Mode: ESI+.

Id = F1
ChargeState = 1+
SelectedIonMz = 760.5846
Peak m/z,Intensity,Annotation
124.999,37,
165.090,22,
165.112,27,
166.096,36,
184.073,999,C5H15NO4P+
185.073,78,
185.112,21,
186.081,31,
306.280,27,
758.541,39,
760.583,195,C42H83NO8P+ precursor
$$$$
Level 3: PC 34:1 | C42H82NO8P | [M+H]+. Elutes at 11.0 min.

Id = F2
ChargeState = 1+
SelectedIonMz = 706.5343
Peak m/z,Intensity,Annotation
125.000,63,C2H6O4P+
144.081,53,C10H10N+
184.074,999,C5H15NO4P+
185.077,151,
186.081,39,
410.276,43,
523.484,52,C37H63O+ (loss of CH14NO7P)
563.499,127,C36H67O4+ (loss of C2H10NO4P)
564.498,40,
703.523,35,
703.572,96,
704.519,36,
704.576,111,
706.531,210,C38H77NO8P+ precursor
$$$$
phosphatidylcholine; PC 30:0; C38H76NO8P; [M+H]+. Sum composition; the individual chains are not resolved. Elutes at 11.0 min.

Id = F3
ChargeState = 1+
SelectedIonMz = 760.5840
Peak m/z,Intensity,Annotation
124.999,41,C2H6O4P+
148.083,28,
165.117,30,
166.065,34,
184.073,999,C5H15NO4P+
185.076,99,
432.308,47,
757.539,28,
758.014,41,
758.558,52,
760.582,276,C42H83NO8P+ precursor
$$$$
Lipid: PC 34:1 (C42H82NO8P, [M+H]+). Sum composition; the individual chains are not resolved. Elutes at 11.0 min.

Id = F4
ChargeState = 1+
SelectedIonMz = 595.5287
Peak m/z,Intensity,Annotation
123.117,93,C9H15+
135.115,105,
149.135,127,
153.128,123,C10H17O+
163.147,122,C12H19+
165.164,117,C12H21+
167.142,93,C11H19O+
177.163,125,C13H21+
247.241,97,C18H31+
263.237,217,C18H31O+
265.254,233,C18H33O+
281.245,130,C18H33O2+
297.279,999,C19H37O2+
298.280,326,
$$$$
C37H71O5+; most likely C37H70O5 as [M+H]+. No structure assigned. Likely class: Fatty Acyls. Estimated probability 0.92. Elutes at 11.1 min.

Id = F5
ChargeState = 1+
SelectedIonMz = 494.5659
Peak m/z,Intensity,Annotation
126.076,36,
242.244,22,
242.284,84,C16H36N+
494.566,999,C34H72N+ precursor
$$$$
The ion is C34H72N+. Likely class: Organonitrogen compounds. Estimated probability 0.99. Elutes at 11.2 min.

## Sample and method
Species: Homo sapiens
Acquired on: maXis
Study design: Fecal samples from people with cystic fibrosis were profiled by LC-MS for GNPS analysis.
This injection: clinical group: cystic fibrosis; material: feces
Title: CF Fecal study
